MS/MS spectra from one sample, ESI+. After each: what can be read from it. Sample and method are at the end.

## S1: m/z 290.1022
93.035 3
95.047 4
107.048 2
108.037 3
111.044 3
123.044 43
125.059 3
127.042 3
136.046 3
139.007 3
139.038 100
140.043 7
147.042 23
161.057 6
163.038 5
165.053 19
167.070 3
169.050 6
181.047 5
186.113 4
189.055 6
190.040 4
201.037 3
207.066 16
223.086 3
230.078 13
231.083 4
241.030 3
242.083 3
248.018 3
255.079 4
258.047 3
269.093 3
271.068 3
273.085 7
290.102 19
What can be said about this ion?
Composition C15H16NO5+; not identified further. Observed at 97 s.
Peaks:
  290.102 C15H16NO5+ precursor
  189.055 C11H9O3+
  163.038 C9H7O3+
  139.038 C7H7O3+
  123.044 C7H7O2+

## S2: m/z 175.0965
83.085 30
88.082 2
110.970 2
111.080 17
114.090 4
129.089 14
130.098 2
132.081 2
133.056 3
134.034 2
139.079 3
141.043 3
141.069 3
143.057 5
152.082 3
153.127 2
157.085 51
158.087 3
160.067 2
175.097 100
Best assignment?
[M+H]+, C8H14O4, O=C(O)CCCCCCC(=O)O, Suberic acid [level 2]. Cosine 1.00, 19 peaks. Observed at 149 s.
Peaks:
  175.097 C8H15O4+ precursor
  157.085 C8H13O3+ (H2O lost)
  111.080 C7H11O+ (CH2O2 + H2O lost)
  83.085 C6H11+ (C2H4O4 lost)

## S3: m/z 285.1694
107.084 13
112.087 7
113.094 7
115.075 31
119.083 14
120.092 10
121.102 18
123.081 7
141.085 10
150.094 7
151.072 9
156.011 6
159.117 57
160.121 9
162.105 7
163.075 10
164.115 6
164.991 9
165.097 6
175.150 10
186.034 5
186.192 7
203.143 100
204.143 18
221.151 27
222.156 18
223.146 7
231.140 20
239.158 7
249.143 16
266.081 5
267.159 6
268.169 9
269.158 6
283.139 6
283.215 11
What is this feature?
Composition C15H25O5+; not identified further. Observed at 162 s.
Peaks:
  267.159 C15H23O4+ (H2O lost)
  203.143 C14H19O+ (CH6O4 lost)
  159.117 C12H15+
  123.081 C8H11O+
  121.102 C9H13+
  115.075 C6H11O2+

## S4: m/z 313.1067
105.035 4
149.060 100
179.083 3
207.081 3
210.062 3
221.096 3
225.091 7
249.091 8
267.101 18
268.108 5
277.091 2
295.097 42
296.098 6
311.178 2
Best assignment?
Likely formula C18H16O5 ([M+H]+, ion C18H17O5+). Observed at 184 s.
Peaks:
  295.097 C18H15O4+ (H2O lost)
  267.101 C17H15O3+ (CH2O2 lost)
  249.091 C17H13O2+ (CH2O2 + H2O lost)
  225.091 C15H13O2+ (C3H4O3 lost)
  149.060 C9H9O2+

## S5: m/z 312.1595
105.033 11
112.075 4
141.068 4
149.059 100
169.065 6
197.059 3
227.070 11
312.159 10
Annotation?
Composition C19H22NO3+; not identified further. Class: Benzodioxoles. Observed at 320 s.
Peaks:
  312.159 C19H22NO3+ precursor
  227.070 C14H11O3+ (C5H11N lost)
  149.059 C9H9O2+
  112.075 C6H10NO+
  105.033 C7H5O+

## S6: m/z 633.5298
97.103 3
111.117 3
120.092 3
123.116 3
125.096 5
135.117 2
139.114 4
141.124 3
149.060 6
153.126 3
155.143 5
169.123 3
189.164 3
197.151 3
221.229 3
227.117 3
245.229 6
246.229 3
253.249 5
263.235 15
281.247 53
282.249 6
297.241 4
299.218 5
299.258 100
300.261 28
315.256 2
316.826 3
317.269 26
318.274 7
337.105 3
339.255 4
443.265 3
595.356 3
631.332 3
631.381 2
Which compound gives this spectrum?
Composition C36H73O8+; not identified further. Class: Fatty Acyls. Observed at 328 s.
Peaks:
  317.269 C18H37O4+
  299.258 C18H35O3+
  297.241 C18H33O3+
  281.247 C18H33O2+
  155.143 C10H19O+
  149.060 C9H9O2+
  125.096 C8H13O+

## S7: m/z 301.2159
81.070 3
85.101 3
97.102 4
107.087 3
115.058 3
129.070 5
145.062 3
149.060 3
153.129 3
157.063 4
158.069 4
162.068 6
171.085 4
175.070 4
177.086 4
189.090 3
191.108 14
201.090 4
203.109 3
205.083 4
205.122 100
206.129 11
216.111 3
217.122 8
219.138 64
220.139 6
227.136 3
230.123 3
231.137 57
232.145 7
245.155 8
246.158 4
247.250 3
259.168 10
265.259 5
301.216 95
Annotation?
Composition C20H29O2+; not identified further. Observed at 372 s.
Peaks:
  301.216 C20H29O2+ precursor
  259.168 C17H23O2+ (C3H6 lost)
  231.137 C15H19O2+ (C5H10 lost)
  219.138 C14H19O2+ (C6H10 lost)
  217.122 C14H17O2+ (C6H12 lost)
  206.129 C13H18O2+•
  205.122 C13H17O2+ (C7H12 lost)
  201.090 C13H13O2+
  129.070 C10H9+
  97.102 C7H13+
Ranked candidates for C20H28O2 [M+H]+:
  C=C(C)c1cc2c(c(OC)c1O)C1(C)CCCC(C)(C)C1C2: 0.09
  COc1c(C(C)C)cc2c(c1O)C1=C(CC2)C(C)(C)CCC1 (in silico): 0.03
  other: 0.88

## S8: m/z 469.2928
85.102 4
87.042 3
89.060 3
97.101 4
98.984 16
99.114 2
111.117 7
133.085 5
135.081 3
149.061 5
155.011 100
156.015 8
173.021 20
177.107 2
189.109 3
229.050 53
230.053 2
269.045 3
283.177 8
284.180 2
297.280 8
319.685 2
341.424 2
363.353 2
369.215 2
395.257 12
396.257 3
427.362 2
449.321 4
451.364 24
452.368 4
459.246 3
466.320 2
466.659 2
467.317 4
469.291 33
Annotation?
Lipid LPG O-16:1 (C22H45O8P, [M+H]+); chains and positions are not fixed. Observed at 373 s.
Peaks:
  469.291 C22H46O8P+ precursor
  173.021 C3H10O6P+
  155.011 C3H8O5P+
  133.085 C6H13O3+
  111.117 C8H15+
  98.984 H4O4P+

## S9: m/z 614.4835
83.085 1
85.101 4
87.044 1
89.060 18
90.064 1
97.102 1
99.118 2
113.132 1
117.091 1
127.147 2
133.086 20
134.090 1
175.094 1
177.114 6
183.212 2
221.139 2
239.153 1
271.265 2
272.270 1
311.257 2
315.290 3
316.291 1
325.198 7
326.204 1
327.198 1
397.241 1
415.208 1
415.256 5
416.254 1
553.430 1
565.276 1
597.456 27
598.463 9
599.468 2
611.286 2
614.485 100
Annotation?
Composition C31H68NO10+; not identified further. Class: Organooxygen compounds. Observed at 397 s.
Peaks:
  614.485 C31H68NO10+ precursor
  597.456 C31H65O10+ (NH3 lost)
  315.290 C22H37N+•
  311.257 C19H35O3+
  221.139 C10H21O5+
  177.114 C11H15NO+•
  133.086 C6H13O3+
  127.147 C9H19+
  113.132 C8H17+
  89.060 C4H9O2+
  85.101 C6H13+

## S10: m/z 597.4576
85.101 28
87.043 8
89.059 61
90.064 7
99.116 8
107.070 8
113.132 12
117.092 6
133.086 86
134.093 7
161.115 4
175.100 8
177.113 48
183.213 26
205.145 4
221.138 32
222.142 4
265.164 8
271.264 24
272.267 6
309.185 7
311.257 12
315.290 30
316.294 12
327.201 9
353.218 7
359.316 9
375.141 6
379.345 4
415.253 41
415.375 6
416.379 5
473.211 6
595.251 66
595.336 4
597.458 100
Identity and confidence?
Likely formula C31H64O10 ([M+H]+, ion C31H65O10+). Class: Organooxygen compounds. Observed at 404 s.
Peaks:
  597.458 C31H65O10+ precursor
  415.253 C18H39O10+
  327.201 C14H31O8+
  315.290 C19H39O3+
  311.257 C19H35O3+
  265.164 C12H25O6+
  221.138 C10H21O5+
  133.086 C6H13O3+
  117.092 C6H13O2+
  113.132 C8H17+
  107.070 C4H11O3+
  99.116 C7H15+
  89.059 C4H9O2+
  87.043 C4H7O2+
  85.101 C6H13+
Ranked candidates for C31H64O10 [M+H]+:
  CCCCCCCCCCCCCOCCOCCOCCOCCOCCOCCOCCOCCOCCO: 0.26
  CC(C)CCCCCCCCCCOCCOCCOCCOCCOCCOCCOCCOCCOCCO: 0.04
  CCCCCCCCCCC(C)COCCOCCOCCOCCOCCOCCOCCOCCOCCO: 0.03
  other: 0.67

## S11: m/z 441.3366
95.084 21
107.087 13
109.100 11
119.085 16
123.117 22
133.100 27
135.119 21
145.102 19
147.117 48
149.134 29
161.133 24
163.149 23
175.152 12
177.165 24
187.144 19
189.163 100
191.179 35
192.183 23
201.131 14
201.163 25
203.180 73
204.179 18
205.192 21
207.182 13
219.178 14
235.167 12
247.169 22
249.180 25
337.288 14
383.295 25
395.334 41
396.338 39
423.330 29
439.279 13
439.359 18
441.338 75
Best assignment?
Composition C29H45O3+; not identified further. Observed at 419 s.
Peaks:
  441.338 C29H45O3+ precursor
  396.338 C28H44O+•
  383.295 C26H39O2+ (C3H6O lost)
  337.288 C25H37+
  247.169 C16H23O2+
  203.180 C15H23+
  201.163 C15H21+
  191.179 C14H23+
  189.163 C14H21+
  161.133 C12H17+
  147.117 C11H15+
  145.102 C11H13+
  133.100 C10H13+
  123.117 C9H15+
  119.085 C9H11+
  109.100 C8H13+

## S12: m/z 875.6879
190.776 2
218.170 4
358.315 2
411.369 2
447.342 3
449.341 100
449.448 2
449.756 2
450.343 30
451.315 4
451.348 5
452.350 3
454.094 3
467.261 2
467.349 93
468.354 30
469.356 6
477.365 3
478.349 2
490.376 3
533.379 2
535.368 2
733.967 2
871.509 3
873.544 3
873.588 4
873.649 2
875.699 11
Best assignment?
Composition C58H92NaO4+; not identified further. This ion alone may not settle the call. Observed at 458 s.
Peaks:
  467.349 C29H48NaO3+
  449.341 C31H45O2+

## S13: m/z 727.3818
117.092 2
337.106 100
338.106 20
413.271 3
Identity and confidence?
Level 4: C38H47FN10O4 | [M+H]+. Observed at 498 s.

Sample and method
Organism: Homo sapiens
Mass spectrometer: maXis
Preparation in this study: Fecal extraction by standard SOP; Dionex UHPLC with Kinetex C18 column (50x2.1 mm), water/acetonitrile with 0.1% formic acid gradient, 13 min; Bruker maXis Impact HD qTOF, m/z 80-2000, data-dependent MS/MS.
Material: feces
Study: Danone fermentation study
Keywords: fecal, fermentation, fermented foods
